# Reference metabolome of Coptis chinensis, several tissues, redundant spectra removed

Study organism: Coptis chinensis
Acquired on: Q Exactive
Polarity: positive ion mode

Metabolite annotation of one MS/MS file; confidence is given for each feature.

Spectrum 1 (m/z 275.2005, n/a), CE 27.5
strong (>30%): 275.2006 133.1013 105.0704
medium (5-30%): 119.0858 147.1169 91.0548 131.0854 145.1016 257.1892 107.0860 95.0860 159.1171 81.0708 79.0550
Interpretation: Composition C18H27O2+; not identified further. (p = 1.00).
Assigned peaks: 275.2006 precursor | 257.1892 C18H25O+ (H2O lost) | 159.1171 C12H15+ | 147.1169 C11H15+ | 145.1016 C11H13+ | 133.1013 C10H13+ | 131.0854 C10H11+ | 119.0858 C9H11+ | 107.0860 C8H11+ | 105.0704 C8H9+ | 95.0860 C7H11+ | 91.0548 C7H7+ | 81.0708 C6H9+ | 79.0550 C6H7+

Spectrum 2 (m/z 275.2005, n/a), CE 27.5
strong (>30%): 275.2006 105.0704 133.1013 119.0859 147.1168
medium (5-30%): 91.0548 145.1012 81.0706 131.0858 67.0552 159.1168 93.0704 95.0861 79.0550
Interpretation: Composition C18H27O2+; not identified further. (p = 1.00).
Assigned peaks: 275.2006 precursor | 159.1168 C12H15+ | 147.1168 C11H15+ | 145.1012 C11H13+ | 133.1013 C10H13+ | 131.0858 C10H11+ | 119.0859 C9H11+ | 105.0704 C8H9+ | 95.0861 C7H11+ | 93.0704 C7H9+ | 91.0548 C7H7+ | 81.0706 C6H9+ | 79.0550 C6H7+ | 67.0552 C5H7+

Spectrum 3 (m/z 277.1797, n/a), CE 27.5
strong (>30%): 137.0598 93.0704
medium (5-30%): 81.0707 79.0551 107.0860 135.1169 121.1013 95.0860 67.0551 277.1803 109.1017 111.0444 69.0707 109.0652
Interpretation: Composition C17H25O3+; not identified further. (p = 1.00).
Ranked candidates for C17H24O3 [M+H]+: 31% shogaol, CCCCCC=CC(=O)CCc1ccc(O)c(OC)c1 | 69% other
Assigned peaks: 277.1803 precursor | 137.0598 C8H9O2+ | 135.1169 C10H15+ | 121.1013 C9H13+ | 111.0444 C6H7O2+ | 109.1017 C8H13+ | 109.0652 C7H9O+ | 107.0860 C8H11+ | 95.0860 C7H11+ | 93.0704 C7H9+ | 81.0707 C6H9+ | 79.0551 C6H7+ | 69.0707 C5H9+ | 67.0551 C5H7+

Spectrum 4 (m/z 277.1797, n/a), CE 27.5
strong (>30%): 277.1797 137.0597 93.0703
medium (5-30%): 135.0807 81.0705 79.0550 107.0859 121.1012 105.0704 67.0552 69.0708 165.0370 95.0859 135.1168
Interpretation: Composition C17H25O3+; not identified further. (p = 1.00).
Ranked candidates for C17H24O3 [M+H]+: 30% shogaol, CCCCCC=CC(=O)CCc1ccc(O)c(OC)c1 | 70% other
Assigned peaks: 277.1797 precursor | 137.0597 C8H9O2+ | 135.1168 C10H15+ | 135.0807 C9H11O+ | 121.1012 C9H13+ | 107.0859 C8H11+ | 105.0704 C8H9+ | 95.0859 C7H11+ | 93.0703 C7H9+ | 81.0705 C6H9+ | 79.0550 C6H7+ | 69.0708 C5H9+ | 67.0552 C5H7+

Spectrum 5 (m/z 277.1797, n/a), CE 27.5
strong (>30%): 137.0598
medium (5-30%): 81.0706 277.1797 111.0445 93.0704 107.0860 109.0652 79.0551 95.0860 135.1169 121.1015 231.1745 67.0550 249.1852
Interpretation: Composition C17H25O3+; not identified further. (p = 1.00).
Assigned peaks: 277.1797 precursor | 249.1852 C16H25O2+ (CO lost) | 231.1745 C16H23O+ (CH2O2 lost) | 137.0598 C8H9O2+ | 135.1169 C10H15+ | 121.1015 C9H13+ | 111.0445 C6H7O2+ | 109.0652 C7H9O+ | 107.0860 C8H11+ | 95.0860 C7H11+ | 93.0704 C7H9+ | 81.0706 C6H9+ | 79.0551 C6H7+ | 67.0550 C5H7+

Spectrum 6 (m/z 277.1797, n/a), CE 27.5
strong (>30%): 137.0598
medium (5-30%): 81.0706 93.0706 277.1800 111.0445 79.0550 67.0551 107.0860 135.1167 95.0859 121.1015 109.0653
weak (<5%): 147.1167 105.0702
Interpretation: Composition C17H25O3+; not identified further. (p = 1.00).
Assigned peaks: 277.1800 precursor | 147.1167 C11H15+ | 137.0598 C8H9O2+ | 135.1167 C10H15+ | 121.1015 C9H13+ | 111.0445 C6H7O2+ | 109.0653 C7H9O+ | 107.0860 C8H11+ | 105.0702 C8H9+ | 95.0859 C7H11+ | 93.0706 C7H9+ | 81.0706 C6H9+ | 79.0550 C6H7+ | 67.0551 C5H7+

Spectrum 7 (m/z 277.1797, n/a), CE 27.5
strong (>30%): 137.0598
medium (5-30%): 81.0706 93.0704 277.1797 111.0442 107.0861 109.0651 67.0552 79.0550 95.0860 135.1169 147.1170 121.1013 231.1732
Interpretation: Composition C17H25O3+; not identified further. (p = 1.00).
Assigned peaks: 277.1797 precursor | 147.1170 C11H15+ | 137.0598 C8H9O2+ | 135.1169 C10H15+ | 121.1013 C9H13+ | 111.0442 C6H7O2+ | 109.0651 C7H9O+ | 107.0861 C8H11+ | 95.0860 C7H11+ | 93.0704 C7H9+ | 81.0706 C6H9+ | 79.0550 C6H7+ | 67.0552 C5H7+

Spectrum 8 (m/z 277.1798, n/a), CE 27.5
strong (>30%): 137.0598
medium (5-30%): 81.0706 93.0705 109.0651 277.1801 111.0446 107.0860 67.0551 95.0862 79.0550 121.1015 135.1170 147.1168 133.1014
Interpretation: Composition C17H25O3+; not identified further. (p = 1.00).
Assigned peaks: 277.1801 precursor | 147.1168 C11H15+ | 137.0598 C8H9O2+ | 135.1170 C10H15+ | 133.1014 C10H13+ | 121.1015 C9H13+ | 111.0446 C6H7O2+ | 109.0651 C7H9O+ | 107.0860 C8H11+ | 95.0862 C7H11+ | 93.0705 C7H9+ | 81.0706 C6H9+ | 79.0550 C6H7+ | 67.0551 C5H7+

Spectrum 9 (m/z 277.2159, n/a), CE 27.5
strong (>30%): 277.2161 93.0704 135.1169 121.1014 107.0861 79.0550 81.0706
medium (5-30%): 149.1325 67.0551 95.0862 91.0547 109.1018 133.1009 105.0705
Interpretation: Composition C18H29O2+; not identified further. (p = 1.00).
Assigned peaks: 277.2161 precursor | 149.1325 C11H17+ | 135.1169 C10H15+ | 133.1009 C10H13+ | 121.1014 C9H13+ | 109.1018 C8H13+ | 107.0861 C8H11+ | 105.0705 C8H9+ | 95.0862 C7H11+ | 93.0704 C7H9+ | 91.0547 C7H7+ | 81.0706 C6H9+ | 79.0550 C6H7+ | 67.0551 C5H7+

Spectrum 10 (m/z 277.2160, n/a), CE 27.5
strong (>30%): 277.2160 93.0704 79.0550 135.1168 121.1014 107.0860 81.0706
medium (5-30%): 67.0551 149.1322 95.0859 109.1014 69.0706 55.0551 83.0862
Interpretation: Composition C18H29O2+; not identified further. Class: Fatty Acyls. (p = 1.00).
Assigned peaks: 277.2160 precursor | 149.1322 C11H17+ | 135.1168 C10H15+ | 121.1014 C9H13+ | 109.1014 C8H13+ | 107.0860 C8H11+ | 95.0859 C7H11+ | 93.0704 C7H9+ | 83.0862 C6H11+ | 81.0706 C6H9+ | 79.0550 C6H7+ | 69.0706 C5H9+ | 67.0551 C5H7+ | 55.0551 C4H7+

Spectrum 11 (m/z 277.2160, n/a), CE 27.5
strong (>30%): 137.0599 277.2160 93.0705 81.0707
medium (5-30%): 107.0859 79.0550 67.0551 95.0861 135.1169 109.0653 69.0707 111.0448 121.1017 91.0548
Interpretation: Composition C18H29O2+; not identified further. Class: Fatty Acyls. (p = 1.00).
Assigned peaks: 277.2160 precursor | 137.0599 C8H9O2+ | 135.1169 C10H15+ | 121.1017 C9H13+ | 111.0448 C6H7O2+ | 109.0653 C7H9O+ | 107.0859 C8H11+ | 95.0861 C7H11+ | 93.0705 C7H9+ | 91.0548 C7H7+ | 81.0707 C6H9+ | 79.0550 C6H7+ | 69.0707 C5H9+ | 67.0551 C5H7+

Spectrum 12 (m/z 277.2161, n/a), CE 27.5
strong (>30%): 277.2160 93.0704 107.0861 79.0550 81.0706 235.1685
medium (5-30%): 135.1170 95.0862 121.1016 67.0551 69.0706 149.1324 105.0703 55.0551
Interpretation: Composition C18H29O2+; not identified further. (p = 1.00).
Assigned peaks: 277.2160 precursor | 235.1685 C15H23O2+ (C3H6 lost) | 149.1324 C11H17+ | 135.1170 C10H15+ | 121.1016 C9H13+ | 107.0861 C8H11+ | 105.0703 C8H9+ | 95.0862 C7H11+ | 93.0704 C7H9+ | 81.0706 C6H9+ | 79.0550 C6H7+ | 69.0706 C5H9+ | 67.0551 C5H7+ | 55.0551 C4H7+

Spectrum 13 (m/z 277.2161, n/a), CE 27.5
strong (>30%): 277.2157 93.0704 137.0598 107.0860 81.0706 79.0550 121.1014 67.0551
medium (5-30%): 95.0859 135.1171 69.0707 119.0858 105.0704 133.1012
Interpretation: Composition C18H29O2+; not identified further. (p = 1.00).
Assigned peaks: 277.2157 precursor | 137.0598 C8H9O2+ | 135.1171 C10H15+ | 133.1012 C10H13+ | 121.1014 C9H13+ | 119.0858 C9H11+ | 107.0860 C8H11+ | 105.0704 C8H9+ | 95.0859 C7H11+ | 93.0704 C7H9+ | 81.0706 C6H9+ | 79.0550 C6H7+ | 69.0707 C5H9+ | 67.0551 C5H7+

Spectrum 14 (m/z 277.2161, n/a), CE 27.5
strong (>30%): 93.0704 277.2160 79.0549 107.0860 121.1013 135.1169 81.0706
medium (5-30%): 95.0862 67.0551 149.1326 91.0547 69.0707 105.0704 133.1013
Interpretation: Composition C18H29O2+; not identified further. Class: Fatty Acyls. (p = 1.00).
Assigned peaks: 277.2160 precursor | 149.1326 C11H17+ | 135.1169 C10H15+ | 133.1013 C10H13+ | 121.1013 C9H13+ | 107.0860 C8H11+ | 105.0704 C8H9+ | 95.0862 C7H11+ | 93.0704 C7H9+ | 91.0547 C7H7+ | 81.0706 C6H9+ | 79.0549 C6H7+ | 69.0707 C5H9+ | 67.0551 C5H7+

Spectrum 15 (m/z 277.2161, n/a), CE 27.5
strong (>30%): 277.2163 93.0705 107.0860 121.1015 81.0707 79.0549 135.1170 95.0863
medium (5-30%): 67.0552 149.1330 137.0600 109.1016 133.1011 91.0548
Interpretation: Composition C18H29O2+; not identified further. (p = 1.00).
Assigned peaks: 277.2163 precursor | 149.1330 C11H17+ | 137.0600 C8H9O2+ | 135.1170 C10H15+ | 133.1011 C10H13+ | 121.1015 C9H13+ | 109.1016 C8H13+ | 107.0860 C8H11+ | 95.0863 C7H11+ | 93.0705 C7H9+ | 91.0548 C7H7+ | 81.0707 C6H9+ | 79.0549 C6H7+ | 67.0552 C5H7+

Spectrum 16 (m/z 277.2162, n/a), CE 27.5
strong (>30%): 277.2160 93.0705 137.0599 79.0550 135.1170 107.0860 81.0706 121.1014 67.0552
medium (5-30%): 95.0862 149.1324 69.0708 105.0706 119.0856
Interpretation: Composition C18H29O2+; not identified further. Class: Fatty Acyls. (p = 1.00).
Assigned peaks: 277.2160 precursor | 149.1324 C11H17+ | 137.0599 C8H9O2+ | 135.1170 C10H15+ | 121.1014 C9H13+ | 119.0856 C9H11+ | 107.0860 C8H11+ | 105.0706 C8H9+ | 95.0862 C7H11+ | 93.0705 C7H9+ | 81.0706 C6H9+ | 79.0550 C6H7+ | 69.0708 C5H9+ | 67.0552 C5H7+

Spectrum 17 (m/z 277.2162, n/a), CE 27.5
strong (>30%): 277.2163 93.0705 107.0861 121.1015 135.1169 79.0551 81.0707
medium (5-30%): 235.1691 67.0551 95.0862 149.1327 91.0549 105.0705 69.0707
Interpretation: Composition C18H29O2+; not identified further. (p = 1.00).
Assigned peaks: 277.2163 precursor | 235.1691 C15H23O2+ (C3H6 lost) | 149.1327 C11H17+ | 135.1169 C10H15+ | 121.1015 C9H13+ | 107.0861 C8H11+ | 105.0705 C8H9+ | 95.0862 C7H11+ | 93.0705 C7H9+ | 91.0549 C7H7+ | 81.0707 C6H9+ | 79.0551 C6H7+ | 69.0707 C5H9+ | 67.0551 C5H7+

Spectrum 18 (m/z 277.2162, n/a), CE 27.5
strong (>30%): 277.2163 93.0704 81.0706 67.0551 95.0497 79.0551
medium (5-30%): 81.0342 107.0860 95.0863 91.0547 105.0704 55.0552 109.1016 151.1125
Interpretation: Composition C18H29O2+; not identified further. (p = 1.00).
Assigned peaks: 277.2163 precursor | 151.1125 C10H15O+ | 109.1016 C8H13+ | 107.0860 C8H11+ | 105.0704 C8H9+ | 95.0863 C7H11+ | 95.0497 C6H7O+ | 93.0704 C7H9+ | 91.0547 C7H7+ | 81.0706 C6H9+ | 81.0342 C5H5O+ | 79.0551 C6H7+ | 67.0551 C5H7+ | 55.0552 C4H7+

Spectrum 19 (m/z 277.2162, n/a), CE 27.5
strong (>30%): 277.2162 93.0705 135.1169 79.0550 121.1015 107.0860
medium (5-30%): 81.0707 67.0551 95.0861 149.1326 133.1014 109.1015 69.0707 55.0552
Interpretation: Composition C18H29O2+; not identified further. (p = 1.00).
Assigned peaks: 277.2162 precursor | 149.1326 C11H17+ | 135.1169 C10H15+ | 133.1014 C10H13+ | 121.1015 C9H13+ | 109.1015 C8H13+ | 107.0860 C8H11+ | 95.0861 C7H11+ | 93.0705 C7H9+ | 81.0707 C6H9+ | 79.0550 C6H7+ | 69.0707 C5H9+ | 67.0551 C5H7+ | 55.0552 C4H7+

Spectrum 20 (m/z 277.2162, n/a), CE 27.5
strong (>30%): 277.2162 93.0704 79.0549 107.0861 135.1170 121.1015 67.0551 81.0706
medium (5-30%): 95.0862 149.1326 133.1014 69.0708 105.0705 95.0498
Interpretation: Composition C18H29O2+; not identified further. (p = 1.00).
Assigned peaks: 277.2162 precursor | 149.1326 C11H17+ | 135.1170 C10H15+ | 133.1014 C10H13+ | 121.1015 C9H13+ | 107.0861 C8H11+ | 105.0705 C8H9+ | 95.0862 C7H11+ | 95.0498 C6H7O+ | 93.0704 C7H9+ | 81.0706 C6H9+ | 79.0549 C6H7+ | 69.0708 C5H9+ | 67.0551 C5H7+

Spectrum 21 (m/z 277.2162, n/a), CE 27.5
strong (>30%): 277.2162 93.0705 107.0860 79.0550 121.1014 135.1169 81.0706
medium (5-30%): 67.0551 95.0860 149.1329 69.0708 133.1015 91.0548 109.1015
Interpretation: Composition C18H29O2+; not identified further. (p = 1.00).
Assigned peaks: 277.2162 precursor | 149.1329 C11H17+ | 135.1169 C10H15+ | 133.1015 C10H13+ | 121.1014 C9H13+ | 109.1015 C8H13+ | 107.0860 C8H11+ | 95.0860 C7H11+ | 93.0705 C7H9+ | 91.0548 C7H7+ | 81.0706 C6H9+ | 79.0550 C6H7+ | 69.0708 C5H9+ | 67.0551 C5H7+

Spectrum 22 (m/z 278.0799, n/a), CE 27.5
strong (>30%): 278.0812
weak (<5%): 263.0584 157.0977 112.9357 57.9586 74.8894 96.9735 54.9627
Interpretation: No confident match or formula.

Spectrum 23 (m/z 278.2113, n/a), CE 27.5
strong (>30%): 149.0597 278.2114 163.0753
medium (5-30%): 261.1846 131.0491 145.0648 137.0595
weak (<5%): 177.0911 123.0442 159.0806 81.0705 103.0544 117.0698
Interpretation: Composition C17H28NO2+; not identified further. (p = 0.99).
Assigned peaks: 278.2114 precursor | 261.1846 C17H25O2+ (NH3 lost) | 177.0911 C11H13O2+ | 163.0753 C10H11O2+ | 149.0597 C9H9O2+ | 145.0648 C10H9O+ | 137.0595 C8H9O2+ | 131.0491 C9H7O+ | 123.0442 C7H7O2+

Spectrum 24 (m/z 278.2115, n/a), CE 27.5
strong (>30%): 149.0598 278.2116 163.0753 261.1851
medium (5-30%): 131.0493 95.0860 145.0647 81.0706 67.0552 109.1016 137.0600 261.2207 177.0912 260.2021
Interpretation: Composition C17H28NO2+; not identified further. (p = 0.99).
Assigned peaks: 278.2116 precursor | 261.1851 C17H25O2+ (NH3 lost) | 260.2021 C17H26NO+ (H2O lost) | 177.0912 C11H13O2+ | 163.0753 C10H11O2+ | 149.0598 C9H9O2+ | 145.0647 C10H9O+ | 137.0600 C8H9O2+ | 131.0493 C9H7O+ | 109.1016 C8H13+ | 95.0860 C7H11+ | 81.0706 C6H9+ | 67.0552 C5H7+

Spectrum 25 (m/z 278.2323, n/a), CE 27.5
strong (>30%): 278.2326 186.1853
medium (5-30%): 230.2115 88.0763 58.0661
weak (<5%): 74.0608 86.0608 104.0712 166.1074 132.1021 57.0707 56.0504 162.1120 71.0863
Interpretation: Ion C14H32NO4+, likely [M+H]+ of C14H31NO4; structure open. (p = 0.92).
Ranked candidates for C14H31NO4 [M+H]+: 18% CCCCCCCC[N+]([O-])(CCO)CCOCCO (in silico) | 4% 3-[2,3-dihydroxypropyl(octyl)amino]propane-1,2-diol, CCCCCCCCN(CC(O)CO)CC(O)CO | 78% other
Assigned peaks: 278.2326 precursor | 230.2115 C13H28NO2+ (CH4O2 lost) | 186.1853 C11H24NO+ (C3H8O3 lost) | 166.1074 C6H16NO4+ | 162.1120 C7H16NO3+ | 132.1021 C6H14NO2+ | 104.0712 C4H10NO2+ | 88.0763 C4H10NO+ | 86.0608 C4H8NO+ | 74.0608 C3H8NO+ | 58.0661 C3H8N+ | 57.0707 C4H9+ | 56.0504 C3H6N+

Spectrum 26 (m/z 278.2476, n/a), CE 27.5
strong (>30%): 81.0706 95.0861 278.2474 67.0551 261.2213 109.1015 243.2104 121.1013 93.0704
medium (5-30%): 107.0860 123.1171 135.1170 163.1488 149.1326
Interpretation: Composition C18H32NO+; not identified further. (p = 0.98).
Assigned peaks: 278.2474 precursor | 261.2213 C18H29O+ (NH3 lost) | 243.2104 C18H27+ (H2O + NH3 lost) | 163.1488 C12H19+ | 149.1326 C11H17+ | 135.1170 C10H15+ | 123.1171 C9H15+ | 121.1013 C9H13+ | 109.1015 C8H13+ | 107.0860 C8H11+ | 95.0861 C7H11+ | 93.0704 C7H9+ | 81.0706 C6H9+ | 67.0551 C5H7+

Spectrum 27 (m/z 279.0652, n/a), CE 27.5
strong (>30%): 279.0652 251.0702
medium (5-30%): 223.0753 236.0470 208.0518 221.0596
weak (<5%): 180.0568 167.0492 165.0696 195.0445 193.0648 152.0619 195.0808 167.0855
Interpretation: Composition C17H11O4+; not identified further. (p = 0.99).
Assigned peaks: 279.0652 precursor | 251.0702 C16H11O3+ (CO lost) | 236.0470 C15H8O3+• | 223.0753 C15H11O2+ (C2O2 lost) | 221.0596 C15H9O2+ (C2H2O2 lost) | 208.0518 C14H8O2+• | 195.0808 C14H11O+ (C3O3 lost) | 195.0445 C13H7O2+ (C4H4O2 lost) | 193.0648 C14H9O+ (C3H2O3 lost) | 180.0568 C13H8O+• | 167.0492 C12H7O+ | 165.0696 C13H9+

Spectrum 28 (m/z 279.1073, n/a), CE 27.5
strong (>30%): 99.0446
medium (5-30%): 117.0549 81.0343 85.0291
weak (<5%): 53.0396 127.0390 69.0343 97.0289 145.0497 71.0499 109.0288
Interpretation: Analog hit: Trehalose | OCC1OC(OC2OC(CO)C(O)C(O)C2O)C(O)C(O)C1O | [M+H-H2O]+ | delta -46.0055 | -CH2O2. Ion formula C11H19O8+. The scaffold is a hypothesis.
Assigned peaks: 145.0497 C6H9O4+ | 127.0390 C6H7O3+ | 117.0549 C5H9O3+ | 109.0288 C6H5O2+ | 99.0446 C5H7O2+ | 97.0289 C5H5O2+ | 85.0291 C4H5O2+ | 81.0343 C5H5O+ | 69.0343 C4H5O+

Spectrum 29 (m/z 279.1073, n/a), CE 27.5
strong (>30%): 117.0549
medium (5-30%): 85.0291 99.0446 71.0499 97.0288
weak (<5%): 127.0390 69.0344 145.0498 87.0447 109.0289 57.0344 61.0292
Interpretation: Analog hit: Trehalose | OCC1OC(OC2OC(CO)C(O)C(O)C2O)C(O)C(O)C1O | [M+H-H2O]+ | delta -46.0055 | -CH2O2. That gives C11H19O8+. The scaffold is a hypothesis.
Assigned peaks: 145.0498 C6H9O4+ | 127.0390 C6H7O3+ | 117.0549 C5H9O3+ | 109.0289 C6H5O2+ | 99.0446 C5H7O2+ | 97.0288 C5H5O2+ | 85.0291 C4H5O2+ | 69.0344 C4H5O+

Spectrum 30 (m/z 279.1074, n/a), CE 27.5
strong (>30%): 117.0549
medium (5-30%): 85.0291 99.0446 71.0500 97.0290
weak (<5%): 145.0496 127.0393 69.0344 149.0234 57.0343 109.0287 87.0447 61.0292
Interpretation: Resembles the [M+H-H2O]+ spectrum of Trehalose (OCC1OC(OC2OC(CO)C(O)C(O)C2O)C(O)C(O)C1O, m/z 325.1129); the precursor differs by -CH2O2. That gives C11H19O8+. The link is tentative.
Assigned peaks: 145.0496 C6H9O4+ | 127.0393 C6H7O3+ | 117.0549 C5H9O3+ | 109.0287 C6H5O2+ | 99.0446 C5H7O2+ | 97.0290 C5H5O2+ | 85.0291 C4H5O2+ | 69.0344 C4H5O+

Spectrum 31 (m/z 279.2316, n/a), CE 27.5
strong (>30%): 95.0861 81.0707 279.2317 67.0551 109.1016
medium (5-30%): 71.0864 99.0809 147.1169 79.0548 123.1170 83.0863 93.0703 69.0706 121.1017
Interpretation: Composition C18H31O2+; not identified further. Class: Fatty Acyls. (p = 1.00).
Assigned peaks: 279.2317 precursor | 147.1169 C11H15+ | 123.1170 C9H15+ | 121.1017 C9H13+ | 109.1016 C8H13+ | 99.0809 C6H11O+ | 95.0861 C7H11+ | 93.0703 C7H9+ | 83.0863 C6H11+ | 81.0707 C6H9+ | 79.0548 C6H7+ | 71.0864 C5H11+ | 69.0706 C5H9+ | 67.0551 C5H7+

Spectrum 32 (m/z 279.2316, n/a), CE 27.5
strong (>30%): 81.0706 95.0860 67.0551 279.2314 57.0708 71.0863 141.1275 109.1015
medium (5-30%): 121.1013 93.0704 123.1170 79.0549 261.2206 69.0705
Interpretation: Composition C18H31O2+; not identified further. (p = 1.00).
Assigned peaks: 279.2314 precursor | 261.2206 C18H29O+ (H2O lost) | 141.1275 C9H17O+ | 123.1170 C9H15+ | 121.1013 C9H13+ | 109.1015 C8H13+ | 95.0860 C7H11+ | 93.0704 C7H9+ | 81.0706 C6H9+ | 79.0549 C6H7+ | 71.0863 C5H11+ | 69.0705 C5H9+ | 67.0551 C5H7+ | 57.0708 C4H9+

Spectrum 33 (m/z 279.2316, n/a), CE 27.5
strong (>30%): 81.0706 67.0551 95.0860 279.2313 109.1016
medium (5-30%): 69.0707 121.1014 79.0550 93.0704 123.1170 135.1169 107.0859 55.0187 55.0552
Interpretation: Composition C18H31O2+; not identified further. (p = 1.00).
Assigned peaks: 279.2313 precursor | 135.1169 C10H15+ | 123.1170 C9H15+ | 121.1014 C9H13+ | 109.1016 C8H13+ | 107.0859 C8H11+ | 95.0860 C7H11+ | 93.0704 C7H9+ | 81.0706 C6H9+ | 79.0550 C6H7+ | 69.0707 C5H9+ | 67.0551 C5H7+ | 55.0552 C4H7+ | 55.0187 C3H3O+
